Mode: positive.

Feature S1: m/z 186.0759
56.992=5.1
66.945=5.3
80.871=5.7
84.045=8.9 <C4H6NO+>
85.029=100.0 <C4H5O2+>
86.097=5.7 <C5H12N+ (C3O4 lost)>
114.056=48.2 <C5H8NO2+ (C3H4O2 lost)>
126.056=20.3 <C6H8NO2+ (C2H4O2 lost)>
135.924=5.8
140.071=11.9 <C7H10NO2+ (CH2O2 lost)>
140.144=37.2
145.049=5.6
158.082=6.4 <C7H12NO3+ (CO lost)>
173.918=6.6
186.077=38.3 <precursor>
Interpretation: Composition C8H12NO4+; not identified further. Retention 0.0 min.

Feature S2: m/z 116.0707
55.049=6.0
55.055=12.2 <C4H7+ (CH3NO2 lost)>
70.066=100.0 <C4H8N+ (CH2O2 lost)>
71.050=7.4 <C4H7O+ (CH3NO lost)>
74.024=9.5 <C2H4NO2+ (C3H6 lost)>
98.061=13.4 <C5H8NO+ (H2O lost)>
99.045=12.2 <C5H7O2+ (NH3 lost)>
116.071=38.3 <precursor>
Interpretation: Composition C5H10NO2+; not identified further. Class: Carboxylic acids and derivatives. Retention 0.2 min.

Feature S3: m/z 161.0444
55.019=21.6 <C3H3O+>
57.034=27.2 <C3H5O+>
69.034=64.3 <C4H5O+ (C2H4O4 lost)>
73.029=33.4 <C3H5O2+ (C3H4O3 lost)>
85.029=34.5 <C4H5O2+ (C2H4O3 lost)>
87.045=21.2 <C4H7O2+ (C2H2O3 lost)>
97.029=91.2 <C5H5O2+ (CH2O2 + H2O lost)>
99.008=39.5 <C4H3O3+ (C2H6O2 lost)>
101.024=16.4 <C4H5O3+ (C2H4O2 lost)>
103.039=16.7 <C4H7O3+ (C2H2O2 lost)>
105.070=15.3
113.024=100.0 <C5H5O3+ (CH4O2 lost)>
115.039=55.2 <C5H7O3+ (CH2O2 lost)>
119.086=20.4
120.056=29.6
125.024=15.9 <C6H5O3+ (2 H2O lost)>
133.065=31.8
133.101=22.2
137.937=14.1
140.848=13.1
143.034=18.8 <C6H7O4+ (H2O lost)>
161.046=33.1 <precursor>
Interpretation: Composition C6H9O5+; not identified further. Retention 0.2 min.

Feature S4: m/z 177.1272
59.050=17.2 <C3H7O+>
69.034=5.0 <C4H5O+>
85.029=3.6
117.070=2.9 <C9H9+ (C3H8O lost)>
119.087=2.6 <C9H11+ (C3H6O lost)>
121.102=3.1 <C9H13+ (C3H4O lost)>
149.096=6.1 <C10H13O+ (C2H4 lost)>
159.045=2.3
159.117=10.9 <C12H15+ (H2O lost)>
177.128=100.0 <precursor>
Interpretation: Composition C12H17O+; not identified further. Retention 0.3 min.

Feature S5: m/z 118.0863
72.082=100.0 <C4H10N+ (CH2O2 lost)>
88.102=10.0
91.055=53.5
118.085=11.0 <precursor>
Interpretation: Composition C5H12NO2+; not identified further. Class: Carboxylic acids and derivatives. Retention 0.3 min.

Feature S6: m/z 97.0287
51.024=1.1
53.003=2.0 <C3HO+ (C2H4O lost)>
55.019=2.4 <C3H3O+ (C2H2O lost)>
55.055=7.1
67.055=1.0
69.034=38.5 <C4H5O+ (CO lost)>
69.071=1.7
71.014=2.9 <C3H3O2+ (C2H2 lost)>
79.019=3.6 <C5H3O+ (H2O lost)>
79.055=2.5
80.014=3.1
97.029=100.0 <precursor>
Interpretation: Composition C5H5O2+; not identified further. Retention 0.4 min.

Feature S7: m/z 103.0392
53.039=16.7
57.034=56.4 <C3H5O+ (CH2O2 lost)>
75.045=7.6 <C3H7O2+ (CO lost)>
85.029=86.2 <C4H5O2+ (H2O lost)>
87.969=5.8
95.050=14.5
103.040=100.0 <precursor>
Interpretation: Ion C4H7O3+, likely [M+H]+ of C4H6O3; structure open. Retention 0.4 min.
Structure candidates for C4H6O3 [M+H]+, most likely first: 2-Oxobutyric acid, CCC(=O)C(=O)O 0.12; 3-hydroxy-2-methoxyprop-2-enal, COC(C=O)=CO 0.10; Methyl pyruvate, COC(=O)C(C)=O 0.05; Acetoacetic acid, CC(=O)CC(=O)O 0.04; none of these 0.69

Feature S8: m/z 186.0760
57.034=5.1 <C3H5O+>
65.909=4.9
72.082=7.1 <C4H10N+>
81.034=7.1 <C5H5O+>
84.045=9.6 <C4H6NO+>
85.029=100.0 <C4H5O2+>
98.061=4.9 <C5H8NO+ (C3H4O3 lost)>
114.056=56.2 <C5H8NO2+ (C3H4O2 lost)>
126.056=17.4 <C6H8NO2+ (C2H4O2 lost)>
138.083=4.4
139.169=5.1
140.072=10.9
140.144=43.1
144.067=5.8 <C6H10NO3+ (C2H2O lost)>
145.051=9.3 <C6H9O4+ (C2H3N lost)>
158.081=7.0 <C7H12NO3+ (CO lost)>
168.067=8.8 <C8H10NO3+ (H2O lost)>
186.077=42.6 <precursor>
Interpretation: Composition C8H12NO4+; not identified further. Retention 0.4 min.

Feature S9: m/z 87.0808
53.003=8.5
59.050=21.9 <C3H7O+ (C2H4 lost)>
69.034=21.2
69.071=100.0 <C5H9+ (H2O lost)>
87.081=22.5 <precursor>
Interpretation: Ion C5H11O+, likely [M+H]+ of C5H10O; structure open. Retention 0.5 min.
Structure candidates for C5H10O [M+H]+, most likely first: Cyclopentanol, OC1CCCC1 0.17; 2-Methyltetrahydrofuran, CC1CCCO1 0.05; Isoprenol, C=C(C)CCO 0.04; Tetrahydropyran, C1CCOCC1 0.03; none of these 0.71

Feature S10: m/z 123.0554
53.039=4.7 <C4H5+ (C2H2N2O lost)>
67.055=10.1 <C5H7+ (CN2O lost)>
68.050=2.0
79.055=22.1
81.071=15.3
82.053=100.0
95.050=44.1
95.086=5.3
96.045=4.1 <C5H6NO+ (HCN lost)>
105.034=4.2
112.040=2.7
123.056=14.9 <precursor>
Interpretation: Composition C6H7N2O+; not identified further. Retention 0.5 min.

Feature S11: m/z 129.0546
55.019=1.8
55.055=10.3 <C4H7+ (C2H2O3 lost)>
55.935=6.1
57.034=62.9 <C3H5O+ (C3H4O2 lost)>
59.050=2.1
60.987=2.5
69.034=1.9
69.071=1.3
70.066=1.4
71.050=1.6
78.998=22.5
83.050=26.7 <C5H7O+ (CH2O2 lost)>
84.045=40.2
84.081=4.3
86.061=1.7
87.009=2.0
87.045=8.4 <C4H7O2+ (C2H2O lost)>
88.969=2.0
97.008=13.7
101.060=34.2 <C5H9O2+ (CO lost)>
102.013=3.8
111.045=13.2 <C6H7O2+ (H2O lost)>
112.076=1.4
120.024=4.6
129.055=100.0 <precursor>
Interpretation: Composition C6H9O3+; not identified further. Retention 0.6 min.

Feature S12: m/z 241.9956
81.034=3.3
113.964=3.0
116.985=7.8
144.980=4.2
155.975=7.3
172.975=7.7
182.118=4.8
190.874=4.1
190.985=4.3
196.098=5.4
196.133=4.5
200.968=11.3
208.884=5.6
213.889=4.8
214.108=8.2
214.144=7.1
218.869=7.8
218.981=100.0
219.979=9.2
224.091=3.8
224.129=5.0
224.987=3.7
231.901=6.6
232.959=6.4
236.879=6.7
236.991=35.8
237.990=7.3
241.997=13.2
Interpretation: Unknown. Retention 0.6 min.

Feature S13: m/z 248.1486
72.082=3.1
81.034=8.1 <C5H5O+>
83.050=3.3
86.097=6.8 <C5H12N+>
91.055=3.5
98.060=3.6
98.097=10.4 <C6H12N+>
105.070=5.1 <C8H9+>
111.044=5.0 <C6H7O2+>
120.081=4.6 <C8H10N+>
126.972=5.0
128.043=3.0
128.071=5.0 <C6H10NO2+>
155.975=6.1
156.080=4.5
158.117=4.8 <C8H16NO2+ (C3H6O3 lost)>
174.056=4.4
202.122=4.2
206.083=3.3
206.917=9.5
206.978=3.2
220.133=6.0
224.928=44.3
230.083=2.9
230.139=100.0 <C11H20NO4+ (H2O lost)>
230.176=18.3
231.141=4.5
248.150=46.4 <precursor>
Interpretation: Composition C11H22NO5+; not identified further. This ion alone may not settle the call. Retention 0.6 min.

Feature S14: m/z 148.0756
78.998=1.6
79.055=1.1 <C6H7+ (C3H3NO lost)>
80.050=1.6 <C5H6N+ (C4H4O lost)>
81.034=1.9 <C5H5O+ (C4H5N lost)>
91.055=1.7 <C7H7+ (C2H3NO lost)>
92.050=3.2 <C6H6N+ (C3H4O lost)>
93.070=3.9 <C7H9+ (C2HNO lost)>
97.008=3.8
100.048=2.2
102.053=2.1
103.055=1.2 <C8H7+ (CH3NO lost)>
105.071=12.2 <C8H9+ (HNCO lost)>
106.066=3.8 <C7H8N+ (C2H2O lost)>
107.050=1.2 <C7H7O+ (C2H3N lost)>
108.045=7.6 <C6H6NO+ (C3H4 lost)>
120.024=1.9
120.045=8.0 <C7H6NO+ (C2H4 lost)>
120.081=9.7 <C8H10N+ (CO lost)>
121.065=3.4 <C8H9O+ (HCN lost)>
121.076=1.4
126.055=1.3
130.008=7.1
130.029=5.3
130.066=4.4 <C9H8N+ (H2O lost)>
130.087=1.2
131.086=1.7
138.034=3.7
148.076=100.0 <precursor>
Interpretation: Composition C9H10NO+; not identified further. Retention 0.7 min.

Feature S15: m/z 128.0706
53.040=1.6
54.043=2.7
55.019=2.7 <C3H3O+ (C3H7NO lost)>
55.055=4.9 <C4H7+ (C2H3NO2 lost)>
56.022=1.6
56.050=1.4
57.034=9.5 <C3H5O+ (C3H5NO lost)>
58.066=2.8 <C3H8N+ (C3H2O2 lost)>
59.050=1.4
70.066=13.0 <C4H8N+ (C2H2O2 lost)>
71.050=2.7 <C4H7O+ (C2H3NO lost)>
72.045=1.9
72.053=2.8
72.081=3.0 <C4H10N+ (C2O2 lost)>
80.050=1.7
82.038=4.3
82.066=47.9 <C5H8N+ (CH2O2 lost)>
83.050=5.9 <C5H7O+ (CH3NO lost)>
84.082=6.5 <C5H10N+ (CO2 lost)>
86.061=13.4 <C4H8NO+ (C2H2O lost)>
100.048=3.6
100.076=14.1 <C5H10NO+ (CO lost)>
101.060=5.2 <C5H9O2+ (HCN lost)>
110.032=16.6
110.061=16.4 <C6H8NO+ (H2O lost)>
110.097=3.9
111.045=3.4 <C6H7O2+ (NH3 lost)>
128.071=100.0 <precursor>
Interpretation: Composition C6H10NO2+; not identified further. Retention 0.7 min.

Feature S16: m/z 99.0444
53.039=27.5 <C4H5+ (CH2O2 lost)>
55.019=2.4 <C3H3O+ (C2H4O lost)>
57.034=12.4 <C3H5O+ (C2H2O lost)>
69.034=2.9 <C4H5O+ (CH2O lost)>
71.014=1.9
71.050=57.5 <C4H7O+ (CO lost)>
77.999=3.2
81.034=14.7 <C5H5O+ (H2O lost)>
81.071=1.6
87.005=3.6
99.045=100.0 <precursor>
Interpretation: Composition C5H7O2+; not identified further. Retention 0.7 min.

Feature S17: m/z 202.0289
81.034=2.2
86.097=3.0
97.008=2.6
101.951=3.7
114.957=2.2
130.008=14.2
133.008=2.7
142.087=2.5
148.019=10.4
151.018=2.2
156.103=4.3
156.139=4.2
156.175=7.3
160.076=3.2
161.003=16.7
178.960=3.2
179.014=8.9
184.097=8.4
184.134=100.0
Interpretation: No confident match or formula. Retention 0.8 min.

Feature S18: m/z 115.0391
59.050=63.8 <C3H7O+ (C2O2 lost)>
69.034=7.1 <C4H5O+ (CH2O2 lost)>
70.066=3.6
73.029=3.9
87.045=100.0 <C4H7O2+ (CO lost)>
97.029=3.1
115.040=63.7 <precursor>
Interpretation: Composition C5H7O3+; not identified further. Retention 0.8 min.

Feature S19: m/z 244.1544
57.071=6.1 <C4H9+>
70.066=100.0 <C4H8N+>
72.081=4.9 <C4H10N+>
81.034=9.9 <C5H5O+>
86.097=14.5 <C5H12N+>
90.948=4.6
98.060=10.7 <C5H8NO+>
100.076=4.6 <C5H10NO+>
113.035=4.9
120.081=77.7 <C8H10N+>
128.071=5.3 <C6H10NO2+>
128.951=5.7
148.978=6.2
154.074=8.4
164.985=13.4
172.112=5.8 <C12H14N+ (H8O4 lost)>
198.092=12.9
198.113=8.6 <C10H16NO3+ (C2H6O lost)>
202.087=7.9
207.978=5.6
216.123=6.0
217.135=15.6
220.974=15.6
225.990=9.5
226.107=16.6
226.145=33.0 <C12H20NO3+ (H2O lost)>
226.181=5.7
244.157=22.8 <precursor>
Interpretation: Composition C12H22NO4+; not identified further. Retention 0.9 min.

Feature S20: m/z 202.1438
78.998=2.1
81.034=2.6
86.097=3.9
97.008=3.1
101.950=4.7
114.957=3.0
130.008=19.9
133.008=3.4
142.992=3.8
148.019=10.8
151.019=2.4
156.103=4.7 <C8H14NO2+ (C2H6O lost)>
156.139=4.5 <C9H18NO+ (CH2O2 lost)>
156.175=7.5
160.076=3.6
161.003=19.2
178.960=3.1
179.014=9.5
184.097=8.9
184.134=100.0 <C10H18NO2+ (H2O lost)>
185.137=4.0
202.145=54.1 <precursor>
Interpretation: Ion C10H20NO3+, likely [M+H]+ of C10H19NO3; structure open. Retention 0.9 min.

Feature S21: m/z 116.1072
55.055=3.1
56.966=4.8
57.034=6.5 <C3H5O+ (C3H9N lost)>
59.050=6.6 <C3H7O+ (C3H7N lost)>
60.045=3.3
60.053=9.6
69.034=3.3
70.066=100.0 <C4H8N+ (C2H6O lost)>
71.050=7.8 <C4H7O+ (C2H7N lost)>
72.082=2.4
74.025=4.9
74.061=5.8 <C3H8NO+ (C3H6 lost)>
74.938=6.8
87.045=5.6
88.048=19.8
88.076=5.1 <C4H10NO+ (C2H4 lost)>
98.061=9.7
98.097=2.4
99.045=3.5
116.108=10.2 <precursor>
Interpretation: Composition C6H14NO+; not identified further. Retention 0.9 min.

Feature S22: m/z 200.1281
50.031=1.1
70.066=1.5 <C4H8N+>
72.082=1.9 <C4H10N+>
84.081=2.0 <C5H10N+>
88.969=1.7
107.951=0.9
111.045=1.5 <C6H7O2+ (C4H11NO lost)>
117.935=1.3
126.092=5.3 <C7H12NO+ (C3H6O2 lost)>
127.040=2.1 <C6H7O3+ (C4H11N lost)>
128.951=12.4
135.946=3.3
137.060=1.0 <C8H9O2+ (C2H9NO lost)>
146.962=2.4
152.107=1.1 <C9H14NO+ (CH4O2 lost)>
153.957=1.1
154.087=24.9 <C8H12NO2+ (C2H6O lost)>
154.159=1.7
155.975=1.1
156.103=1.1 <C8H14NO2+ (C2H4O lost)>
158.962=4.7
165.055=1.0
176.973=0.9
177.957=0.9
182.081=1.3
182.118=7.9 <C10H16NO2+ (H2O lost)>
183.065=1.1
200.128=100.0 <precursor>
Interpretation: Composition C10H18NO3+; not identified further. Retention 1.0 min.

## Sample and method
Source given for the study: cereal vinegar sediment (food)
Mass spectrometer: Q Exactive HF-X
Study design: Untargeted LC-MS/MS profiling of the metabolite composition of cereal vinegar sediment, a precipitate from traditional grain vinegar. Runs are replicate extracts of the same sediment in positive mode; the hepatoprotective mouse study is not part of these runs.
Extract: 80% methanol
Material: cereal vinegar sediment
Method: positive mode, HSS T3, Q Exactive HF-X
Study: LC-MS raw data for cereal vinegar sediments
